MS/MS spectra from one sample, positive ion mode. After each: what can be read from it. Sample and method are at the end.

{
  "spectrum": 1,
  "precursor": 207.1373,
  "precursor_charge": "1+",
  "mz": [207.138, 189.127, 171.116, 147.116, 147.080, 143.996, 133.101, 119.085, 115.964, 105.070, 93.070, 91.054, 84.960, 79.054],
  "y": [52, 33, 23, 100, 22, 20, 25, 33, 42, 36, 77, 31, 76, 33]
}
Composition C13H19O2+; not identified further. RT = 4.9 min.
Peak assignments: m/z 79.054 C6H7+ | m/z 91.054 C7H7+ | m/z 93.070 C7H9+ | m/z 105.070 C8H9+ | m/z 119.085 C9H11+ | m/z 133.101 C10H13+ | m/z 147.080 C10H11O+ | m/z 147.116 C11H15+ | m/z 171.116 C13H15+ | m/z 189.127 C13H17O+ | m/z 207.138 C13H19O2+ (precursor)

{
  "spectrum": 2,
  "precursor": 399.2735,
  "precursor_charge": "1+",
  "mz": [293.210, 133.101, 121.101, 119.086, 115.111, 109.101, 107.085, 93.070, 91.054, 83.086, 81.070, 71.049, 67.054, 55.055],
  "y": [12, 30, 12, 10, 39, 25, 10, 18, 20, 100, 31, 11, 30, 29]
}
Ion formula probably C22H39O6+. RT = 5.7 min.
Peak assignments: m/z 55.055 C4H7+ | m/z 67.054 C5H7+ | m/z 71.049 C4H7O+ | m/z 81.070 C6H9+ | m/z 83.086 C6H11+ | m/z 91.054 C7H7+ | m/z 93.070 C7H9+ | m/z 107.085 C8H11+ | m/z 109.101 C8H13+ | m/z 115.111 C7H15O+ | m/z 119.086 C9H11+ | m/z 121.101 C9H13+ | m/z 133.101 C10H13+ | m/z 293.210 C18H29O3+

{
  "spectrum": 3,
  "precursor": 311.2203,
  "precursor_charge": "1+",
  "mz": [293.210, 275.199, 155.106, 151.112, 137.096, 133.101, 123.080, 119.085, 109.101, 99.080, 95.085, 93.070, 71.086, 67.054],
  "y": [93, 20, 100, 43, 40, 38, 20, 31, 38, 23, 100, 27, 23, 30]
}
Composition C18H31O4+; not identified further. RT = 5.3 min.
Peak assignments: m/z 67.054 C5H7+ | m/z 71.086 C5H11+ | m/z 93.070 C7H9+ | m/z 95.085 C7H11+ | m/z 99.080 C6H11O+ | m/z 109.101 C8H13+ | m/z 119.085 C9H11+ | m/z 123.080 C8H11O+ | m/z 133.101 C10H13+ | m/z 137.096 C9H13O+ | m/z 151.112 C10H15O+ | m/z 155.106 C9H15O2+ | m/z 275.199 C18H27O2+ | m/z 293.210 C18H29O3+

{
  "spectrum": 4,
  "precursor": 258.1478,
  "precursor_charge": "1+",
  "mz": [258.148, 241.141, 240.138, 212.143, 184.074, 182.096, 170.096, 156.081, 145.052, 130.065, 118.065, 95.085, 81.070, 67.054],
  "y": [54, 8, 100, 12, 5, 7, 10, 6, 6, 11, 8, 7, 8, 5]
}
Likely formula C16H19NO2 ([M+H]+, ion C16H20NO2+). RT = 4.9 min.
Peak assignments: m/z 67.054 C5H7+ | m/z 81.070 C6H9+ | m/z 95.085 C7H11+ | m/z 118.065 C8H8N+ | m/z 130.065 C9H8N+ | m/z 156.081 C11H10N+ | m/z 170.096 C12H12N+ | m/z 182.096 C13H12N+ | m/z 212.143 C15H18N+ | m/z 240.138 C16H18NO+ | m/z 258.148 C16H20NO2+ (precursor)

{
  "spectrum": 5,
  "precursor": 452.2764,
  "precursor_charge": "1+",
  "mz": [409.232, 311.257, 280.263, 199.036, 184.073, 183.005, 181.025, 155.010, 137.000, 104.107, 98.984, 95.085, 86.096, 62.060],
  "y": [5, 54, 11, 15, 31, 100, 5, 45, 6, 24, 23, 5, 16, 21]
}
Composition C21H43NO7P+; not identified further. RT = 5.8 min.
Peak assignments: m/z 62.060 C2H8NO+ | m/z 86.096 C5H12N+ | m/z 95.085 C7H11+ | m/z 98.984 H4O4P+ | m/z 104.107 C5H14NO+ | m/z 137.000 C3H6O4P+ | m/z 155.010 C3H8O5P+ | m/z 181.025 C5H10O5P+ | m/z 183.005 C4H8O6P+ | m/z 184.073 C5H15NO4P+ | m/z 199.036 C5H12O6P+ | m/z 280.263 C18H34NO+ | m/z 311.257 C19H35O3+

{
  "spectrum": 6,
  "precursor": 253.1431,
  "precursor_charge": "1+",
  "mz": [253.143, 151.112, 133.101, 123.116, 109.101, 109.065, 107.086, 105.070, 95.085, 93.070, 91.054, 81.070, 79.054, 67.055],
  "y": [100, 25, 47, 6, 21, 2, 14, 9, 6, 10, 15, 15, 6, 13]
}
Composition C14H21O4+; not identified further. RT = 5.7 min.
Peak assignments: m/z 67.055 C5H7+ | m/z 79.054 C6H7+ | m/z 81.070 C6H9+ | m/z 91.054 C7H7+ | m/z 93.070 C7H9+ | m/z 95.085 C7H11+ | m/z 105.070 C8H9+ | m/z 107.086 C8H11+ | m/z 109.065 C7H9O+ | m/z 109.101 C8H13+ | m/z 123.116 C9H15+ | m/z 133.101 C10H13+ | m/z 151.112 C10H15O+ | m/z 253.143 C14H21O4+ (precursor)

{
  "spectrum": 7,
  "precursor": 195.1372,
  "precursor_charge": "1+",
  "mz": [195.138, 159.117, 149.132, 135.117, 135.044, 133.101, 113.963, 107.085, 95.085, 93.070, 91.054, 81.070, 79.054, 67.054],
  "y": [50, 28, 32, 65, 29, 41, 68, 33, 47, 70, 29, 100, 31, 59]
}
Composition C12H19O2+; not identified further. RT = 5.1 min.
Peak assignments: m/z 67.054 C5H7+ | m/z 79.054 C6H7+ | m/z 81.070 C6H9+ | m/z 91.054 C7H7+ | m/z 93.070 C7H9+ | m/z 95.085 C7H11+ | m/z 107.085 C8H11+ | m/z 133.101 C10H13+ | m/z 135.117 C10H15+ | m/z 149.132 C11H17+ | m/z 159.117 C12H15+ | m/z 195.138 C12H19O2+ (precursor)

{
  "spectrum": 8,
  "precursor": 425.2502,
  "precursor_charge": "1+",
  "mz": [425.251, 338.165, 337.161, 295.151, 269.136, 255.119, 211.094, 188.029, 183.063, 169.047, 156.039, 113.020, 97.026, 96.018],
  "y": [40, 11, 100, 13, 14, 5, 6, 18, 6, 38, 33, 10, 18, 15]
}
Likely formula C21H38O7 ([M+Na]+, ion C21H38NaO7+). RT = 5.5 min.
Peak assignments: m/z 97.026 C3H6NaO2+ | m/z 113.020 C3H6NaO3+ | m/z 169.047 C6H10NaO4+ | m/z 183.063 C7H12NaO4+ | m/z 211.094 C9H16NaO4+ | m/z 255.119 C11H20NaO5+ | m/z 269.136 C12H22NaO5+ | m/z 295.151 C14H24NaO5+ | m/z 337.161 C16H26NaO6+ | m/z 425.251 C21H38NaO7+ (precursor)

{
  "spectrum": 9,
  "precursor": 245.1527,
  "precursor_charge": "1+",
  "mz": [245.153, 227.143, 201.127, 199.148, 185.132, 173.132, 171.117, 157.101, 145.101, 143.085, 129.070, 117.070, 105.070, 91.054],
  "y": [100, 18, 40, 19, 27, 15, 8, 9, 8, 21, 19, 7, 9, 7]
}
Composition C16H21O2+; not identified further. RT = 4.6 min.
Peak assignments: m/z 91.054 C7H7+ | m/z 105.070 C8H9+ | m/z 117.070 C9H9+ | m/z 129.070 C10H9+ | m/z 143.085 C11H11+ | m/z 145.101 C11H13+ | m/z 157.101 C12H13+ | m/z 171.117 C13H15+ | m/z 173.132 C13H17+ | m/z 185.132 C14H17+ | m/z 199.148 C15H19+ | m/z 201.127 C14H17O+ | m/z 227.143 C16H19O+ | m/z 245.153 C16H21O2+ (precursor)
Ranked candidates for C16H24O4 [M+H-2H2O]+: CC1CCCC=CC2CC(O)CC2C(O)C=CC(=O)O1: 0.24 | something else: 0.76

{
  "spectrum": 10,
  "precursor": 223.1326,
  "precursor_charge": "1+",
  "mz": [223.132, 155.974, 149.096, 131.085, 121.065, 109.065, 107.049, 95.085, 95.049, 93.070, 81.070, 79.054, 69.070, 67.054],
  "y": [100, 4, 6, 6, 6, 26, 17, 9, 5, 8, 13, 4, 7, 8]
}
Composition C13H19O3+; not identified further. RT = 5.7 min.
Peak assignments: m/z 67.054 C5H7+ | m/z 69.070 C5H9+ | m/z 79.054 C6H7+ | m/z 81.070 C6H9+ | m/z 93.070 C7H9+ | m/z 95.049 C6H7O+ | m/z 95.085 C7H11+ | m/z 107.049 C7H7O+ | m/z 109.065 C7H9O+ | m/z 121.065 C8H9O+ | m/z 131.085 C10H11+ | m/z 149.096 C10H13O+ | m/z 223.132 C13H19O3+ (precursor)

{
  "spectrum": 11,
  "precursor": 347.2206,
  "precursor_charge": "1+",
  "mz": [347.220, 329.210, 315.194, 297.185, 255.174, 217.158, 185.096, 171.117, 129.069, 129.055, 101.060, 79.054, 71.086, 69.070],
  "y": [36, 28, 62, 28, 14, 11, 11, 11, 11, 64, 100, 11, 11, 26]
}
Composition C21H31O4+; not identified further. RT = 5.5 min.
Peak assignments: m/z 69.070 C5H9+ | m/z 71.086 C5H11+ | m/z 79.054 C6H7+ | m/z 101.060 C5H9O2+ | m/z 129.055 C6H9O3+ | m/z 129.069 C10H9+ | m/z 171.117 C13H15+ | m/z 185.096 C13H13O+ | m/z 217.158 C15H21O+ | m/z 255.174 C18H23O+ | m/z 297.185 C20H25O2+ | m/z 315.194 C20H27O3+ | m/z 329.210 C21H29O3+ | m/z 347.220 C21H31O4+ (precursor)

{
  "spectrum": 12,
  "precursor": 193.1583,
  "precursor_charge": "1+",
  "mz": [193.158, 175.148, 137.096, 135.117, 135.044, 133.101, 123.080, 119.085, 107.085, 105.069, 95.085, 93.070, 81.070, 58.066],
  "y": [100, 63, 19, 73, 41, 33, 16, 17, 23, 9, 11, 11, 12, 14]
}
Composition C13H21O+; not identified further. Likely class: Prenol lipids. RT = 5.2 min.
Peak assignments: m/z 81.070 C6H9+ | m/z 93.070 C7H9+ | m/z 95.085 C7H11+ | m/z 105.069 C8H9+ | m/z 107.085 C8H11+ | m/z 119.085 C9H11+ | m/z 123.080 C8H11O+ | m/z 133.101 C10H13+ | m/z 135.117 C10H15+ | m/z 137.096 C9H13O+ | m/z 175.148 C13H19+ | m/z 193.158 C13H21O+ (precursor)
Ranked candidates: Ionone, CC(=O)C=CC1C(C)=CCCC1(C)C as [M+H]+: 0.15 | 4-(6,6-dimethyl-2-bicyclo[3.1.1]hept-2-enyl)butan-2-one, CC(=O)CCC1=CCC2CC1C2(C)C as [M+H]+: 0.03 | C=C1CCC(O)C(C)(C)C1CCC(C)=O as [M+H-H2O]+: 0.03 | something else: 0.79

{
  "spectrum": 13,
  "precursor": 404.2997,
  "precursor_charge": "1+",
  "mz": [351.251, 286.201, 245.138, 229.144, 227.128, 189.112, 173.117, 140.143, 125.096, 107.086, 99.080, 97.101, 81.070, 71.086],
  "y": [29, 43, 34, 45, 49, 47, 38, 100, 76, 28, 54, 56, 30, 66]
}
Ion formula probably C21H42NO6+. RT = 5.2 min.
Peak assignments: m/z 71.086 C5H11+ | m/z 81.070 C6H9+ | m/z 97.101 C7H13+ | m/z 99.080 C6H11O+ | m/z 107.086 C8H11+ | m/z 125.096 C8H13O+ | m/z 140.143 C9H18N+ | m/z 173.117 C9H17O3+ | m/z 189.112 C9H17O4+ | m/z 229.144 C12H21O4+ | m/z 245.138 C12H21O5+ | m/z 286.201 C15H28NO4+

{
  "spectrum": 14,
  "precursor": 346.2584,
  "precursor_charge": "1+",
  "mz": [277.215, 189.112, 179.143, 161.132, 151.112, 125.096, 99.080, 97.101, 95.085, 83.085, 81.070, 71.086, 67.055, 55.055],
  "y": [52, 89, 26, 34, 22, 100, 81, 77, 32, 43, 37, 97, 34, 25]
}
Composition C18H36NO5+; not identified further. RT = 5.9 min.
Peak assignments: m/z 55.055 C4H7+ | m/z 67.055 C5H7+ | m/z 71.086 C5H11+ | m/z 81.070 C6H9+ | m/z 83.085 C6H11+ | m/z 95.085 C7H11+ | m/z 97.101 C7H13+ | m/z 99.080 C6H11O+ | m/z 125.096 C8H13O+ | m/z 151.112 C10H15O+ | m/z 161.132 C12H17+ | m/z 179.143 C12H19O+ | m/z 189.112 C9H17O4+

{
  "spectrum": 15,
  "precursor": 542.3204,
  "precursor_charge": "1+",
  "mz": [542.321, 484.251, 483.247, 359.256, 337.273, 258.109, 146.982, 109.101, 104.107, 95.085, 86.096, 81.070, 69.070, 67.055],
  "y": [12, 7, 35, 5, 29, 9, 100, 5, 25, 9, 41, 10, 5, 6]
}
Likely formula C26H50NO7P ([M+Na]+, ion C26H50NNaO7P+). Likely class: Glycerophospholipids. RT = 5.9 min.
Peak assignments: m/z 67.055 C5H7+ | m/z 69.070 C5H9+ | m/z 81.070 C6H9+ | m/z 86.096 C5H12N+ | m/z 95.085 C7H11+ | m/z 104.107 C5H14NO+ | m/z 109.101 C8H13+ | m/z 146.982 C2H5NaO4P+ | m/z 337.273 C21H37O3+ | m/z 483.247 C23H41NaO7P+ | m/z 542.321 C26H50NNaO7P+ (precursor)

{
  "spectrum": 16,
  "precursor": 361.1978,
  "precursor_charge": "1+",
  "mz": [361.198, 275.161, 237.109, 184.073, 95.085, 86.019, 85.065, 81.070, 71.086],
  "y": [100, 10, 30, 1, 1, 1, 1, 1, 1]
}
Likely formula C19H30O5 ([M+Na]+, ion C19H30NaO5+). RT = 5.8 min.
Peak assignments: m/z 71.086 C5H11+ | m/z 81.070 C6H9+ | m/z 85.065 C5H9O+ | m/z 95.085 C7H11+ | m/z 237.109 C11H18NaO4+ | m/z 275.161 C15H24NaO3+ | m/z 361.198 C19H30NaO5+ (precursor)

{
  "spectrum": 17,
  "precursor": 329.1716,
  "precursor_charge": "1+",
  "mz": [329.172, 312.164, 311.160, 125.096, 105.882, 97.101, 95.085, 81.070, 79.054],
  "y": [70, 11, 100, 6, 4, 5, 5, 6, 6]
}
Composition C18H26NaO4+; not identified further. Another ion of the same compound would help confirm this. RT = 5.4 min.
Peak assignments: m/z 79.054 C6H7+ | m/z 81.070 C6H9+ | m/z 95.085 C7H11+ | m/z 97.101 C7H13+ | m/z 125.096 C8H13O+ | m/z 311.160 C18H24NaO3+ | m/z 329.172 C18H26NaO4+ (precursor)

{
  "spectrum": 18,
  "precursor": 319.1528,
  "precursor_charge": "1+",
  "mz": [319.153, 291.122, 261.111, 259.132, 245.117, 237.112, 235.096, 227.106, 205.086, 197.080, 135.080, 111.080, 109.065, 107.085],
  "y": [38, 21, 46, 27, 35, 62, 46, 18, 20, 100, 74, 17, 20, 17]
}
Composition C18H23O5+; not identified further. RT = 5.2 min.
Peak assignments: m/z 107.085 C8H11+ | m/z 109.065 C7H9O+ | m/z 111.080 C7H11O+ | m/z 135.080 C9H11O+ | m/z 197.080 C10H13O4+ | m/z 205.086 C12H13O3+ | m/z 227.106 C15H15O2+ | m/z 235.096 C13H15O4+ | m/z 237.112 C13H17O4+ | m/z 245.117 C15H17O3+ | m/z 259.132 C16H19O3+ | m/z 261.111 C15H17O4+ | m/z 291.122 C16H19O5+ | m/z 319.153 C18H23O5+ (precursor)

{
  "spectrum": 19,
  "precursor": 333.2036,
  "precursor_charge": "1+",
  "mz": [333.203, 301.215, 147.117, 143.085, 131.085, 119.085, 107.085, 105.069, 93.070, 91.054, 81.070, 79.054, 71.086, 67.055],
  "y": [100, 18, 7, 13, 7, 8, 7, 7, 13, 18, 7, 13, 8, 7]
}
Composition C18H30NaO4+; not identified further. Another ion of the same compound would help confirm this. RT = 5.3 min.
Peak assignments: m/z 67.055 C5H7+ | m/z 71.086 C5H11+ | m/z 79.054 C6H7+ | m/z 81.070 C6H9+ | m/z 91.054 C7H7+ | m/z 93.070 C7H9+ | m/z 105.069 C8H9+ | m/z 107.085 C8H11+ | m/z 119.085 C9H11+ | m/z 131.085 C10H11+ | m/z 143.085 C11H11+ | m/z 147.117 C11H15+ | m/z 333.203 C18H30NaO4+ (precursor)

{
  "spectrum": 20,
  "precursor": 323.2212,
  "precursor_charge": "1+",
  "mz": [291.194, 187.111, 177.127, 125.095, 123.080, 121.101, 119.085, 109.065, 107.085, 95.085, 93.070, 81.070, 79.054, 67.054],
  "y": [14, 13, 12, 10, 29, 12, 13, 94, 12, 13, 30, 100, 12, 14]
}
Composition C19H31O4+; not identified further. RT = 5.4 min.
Peak assignments: m/z 67.054 C5H7+ | m/z 79.054 C6H7+ | m/z 81.070 C6H9+ | m/z 93.070 C7H9+ | m/z 95.085 C7H11+ | m/z 107.085 C8H11+ | m/z 109.065 C7H9O+ | m/z 119.085 C9H11+ | m/z 121.101 C9H13+ | m/z 123.080 C8H11O+ | m/z 125.095 C8H13O+ | m/z 177.127 C12H17O+ | m/z 291.194 C18H27O3+

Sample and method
Organism: Mus musculus
Mass spectrometer: Q Exactive
Preparation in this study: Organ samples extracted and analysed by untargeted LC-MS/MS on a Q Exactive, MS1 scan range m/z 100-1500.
Material: heart
Sex: female
Study: ABX 3D Mouse Plates 22-28
